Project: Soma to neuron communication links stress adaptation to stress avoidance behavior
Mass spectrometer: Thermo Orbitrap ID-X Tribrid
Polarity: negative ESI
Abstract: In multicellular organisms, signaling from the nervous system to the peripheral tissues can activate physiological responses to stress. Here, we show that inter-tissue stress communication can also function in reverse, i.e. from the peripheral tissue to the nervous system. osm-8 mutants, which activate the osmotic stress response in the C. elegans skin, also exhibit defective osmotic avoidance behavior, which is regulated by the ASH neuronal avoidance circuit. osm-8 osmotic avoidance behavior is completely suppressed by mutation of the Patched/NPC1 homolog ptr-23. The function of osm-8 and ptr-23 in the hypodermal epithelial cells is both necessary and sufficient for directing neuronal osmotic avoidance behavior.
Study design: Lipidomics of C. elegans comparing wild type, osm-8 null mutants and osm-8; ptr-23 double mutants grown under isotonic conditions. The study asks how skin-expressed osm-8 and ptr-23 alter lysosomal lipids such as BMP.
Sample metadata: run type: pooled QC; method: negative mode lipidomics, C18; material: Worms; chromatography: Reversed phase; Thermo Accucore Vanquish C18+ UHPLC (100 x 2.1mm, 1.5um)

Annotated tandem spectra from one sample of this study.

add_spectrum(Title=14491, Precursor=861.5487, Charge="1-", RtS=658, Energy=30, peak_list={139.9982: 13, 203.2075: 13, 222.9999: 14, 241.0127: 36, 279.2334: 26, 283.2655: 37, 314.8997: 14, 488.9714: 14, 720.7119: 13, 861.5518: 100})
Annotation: Lipid: PI 18:0_18:2 (C45H83O13P, [M-H]-).
Fragment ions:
241.0127 C6H10O8P-
279.2334 C18H31O2-
861.5518 C45H82O13P- precursor

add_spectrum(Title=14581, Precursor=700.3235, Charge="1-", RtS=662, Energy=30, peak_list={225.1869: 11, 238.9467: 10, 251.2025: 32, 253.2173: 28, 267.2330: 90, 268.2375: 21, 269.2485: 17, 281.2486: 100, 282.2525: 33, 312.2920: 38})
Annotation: Unassigned.

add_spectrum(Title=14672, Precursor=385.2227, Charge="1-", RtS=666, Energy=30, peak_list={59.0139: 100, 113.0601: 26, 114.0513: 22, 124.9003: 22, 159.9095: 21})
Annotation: Composition C20H33O7-; not identified further. Confidence 0.92.
Fragment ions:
59.0139 C2H3O2-
113.0601 C6H9O2-

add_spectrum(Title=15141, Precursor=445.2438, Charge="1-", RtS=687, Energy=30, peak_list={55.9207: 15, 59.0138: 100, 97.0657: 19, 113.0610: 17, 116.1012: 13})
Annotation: Composition C22H37O9-; not identified further. Confidence 0.91.
Fragment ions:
59.0138 C2H3O2-
97.0657 C6H9O-
113.0610 C6H9O2-

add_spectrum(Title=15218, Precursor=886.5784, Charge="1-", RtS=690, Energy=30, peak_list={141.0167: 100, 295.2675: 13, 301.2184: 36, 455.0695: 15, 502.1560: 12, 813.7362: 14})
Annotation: No confident match or formula.

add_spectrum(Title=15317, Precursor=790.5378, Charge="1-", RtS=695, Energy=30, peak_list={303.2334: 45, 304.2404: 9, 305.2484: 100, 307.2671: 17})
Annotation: Likely formula C45H78NO8P ([M-H]-, ion C45H77NO8P-). Confidence 0.99.
Fragment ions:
303.2334 C20H31O2-
305.2484 C20H33O2-

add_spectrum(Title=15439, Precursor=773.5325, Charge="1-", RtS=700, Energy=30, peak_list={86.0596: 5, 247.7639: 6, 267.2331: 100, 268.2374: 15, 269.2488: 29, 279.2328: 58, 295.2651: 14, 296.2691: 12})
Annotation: Likely formula C42H79O10P ([M-H]-, ion C42H78O10P-). Likely class: Glycerophospholipids. Confidence 0.91.
Fragment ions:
267.2331 C17H31O2-
269.2488 C17H33O2-
279.2328 C18H31O2-
295.2651 C19H35O2-

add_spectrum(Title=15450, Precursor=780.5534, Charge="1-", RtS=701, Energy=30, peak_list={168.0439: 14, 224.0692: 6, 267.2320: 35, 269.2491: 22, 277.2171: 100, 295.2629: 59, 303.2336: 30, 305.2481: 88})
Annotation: Likely formula C44H80NO8P ([M-H]-, ion C44H79NO8P-). Likely class: Glycerophospholipids. Confidence 0.98.
Fragment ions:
168.0439 C4H11NO4P-
224.0692 C7H15NO5P-
267.2320 C17H31O2-
269.2491 C17H33O2-
277.2171 C18H29O2-
303.2336 C20H31O2-
305.2481 C20H33O2-

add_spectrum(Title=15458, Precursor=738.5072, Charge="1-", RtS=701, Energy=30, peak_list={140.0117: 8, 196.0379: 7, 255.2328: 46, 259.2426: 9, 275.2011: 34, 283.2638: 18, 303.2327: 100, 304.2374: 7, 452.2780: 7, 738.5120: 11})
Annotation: [M-H]- of PE 36:4, C41H74NO8P (rule-based lipid annotation).
Fragment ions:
140.0117 C2H7NO4P-
196.0379 C5H11NO5P-
255.2328 C16H31O2-
259.2426 C19H31-
275.2011 C18H27O2-
283.2638 C18H35O2-
303.2327 C20H31O2-
452.2780 C21H43NO7P-
738.5120 C41H73NO8P- precursor

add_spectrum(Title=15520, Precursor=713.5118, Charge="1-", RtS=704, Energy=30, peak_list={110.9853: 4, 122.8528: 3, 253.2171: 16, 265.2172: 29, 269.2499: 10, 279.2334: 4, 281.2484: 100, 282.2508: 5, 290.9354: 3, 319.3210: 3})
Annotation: Likely formula C40H75O8P ([M-H]-, ion C40H74O8P-). Confidence 0.98.
Structure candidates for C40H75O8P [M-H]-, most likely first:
CCCCC=CCC=CCCCCCCCC(=O)OC(COC(=O)CCCCCCCCCCCCCCCCCC)COP(=O)(O)OC: 0.07
CCCCCCC=CCC=CCCCCCCCC(=O)OC(COC(=O)CCCCCCCCCCCCCCCC)COP(=O)(O)OC: 0.05
not listed: 0.88
Fragment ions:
253.2171 C16H29O2-
265.2172 C17H29O2-
281.2484 C18H33O2-

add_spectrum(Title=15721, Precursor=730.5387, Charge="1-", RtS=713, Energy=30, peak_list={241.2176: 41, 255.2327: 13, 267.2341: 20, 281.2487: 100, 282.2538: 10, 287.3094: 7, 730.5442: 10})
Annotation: Likely formula C40H78NO8P ([M-H]-, ion C40H77NO8P-). Likely class: Glycerophospholipids. Confidence 1.00.
Structure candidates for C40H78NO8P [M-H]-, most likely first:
PE-NMe2(18:1(11Z)/15:0), CCCCCCC=CCCCCCCCCCC(=O)OCC(COP(=O)(O)OCCN(C)C)OC(=O)CCCCCCCCCCCCCC: 0.23
PE-NMe2(15:0/18:1(11Z)), CCCCCCC=CCCCCCCCCCC(=O)OC(COC(=O)CCCCCCCCCCCCCC)COP(=O)(O)OCCN(C)C: 0.19
not listed: 0.58
Fragment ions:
241.2176 C15H29O2-
255.2327 C16H31O2-
281.2487 C18H33O2-
730.5442 C40H77NO8P- precursor

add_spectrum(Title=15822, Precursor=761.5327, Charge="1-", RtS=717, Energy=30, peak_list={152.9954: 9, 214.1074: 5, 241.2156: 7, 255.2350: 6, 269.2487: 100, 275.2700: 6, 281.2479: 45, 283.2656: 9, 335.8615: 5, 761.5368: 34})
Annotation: Head-group and chain ions give phosphatidylglycerol (or its isomer BMP): PG 17:0_18:1, C41H79O10P, [M-H]-.
Fragment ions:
152.9954 C3H6O5P-
269.2487 C17H33O2-
281.2479 C18H33O2-
761.5368 C41H78O10P- precursor
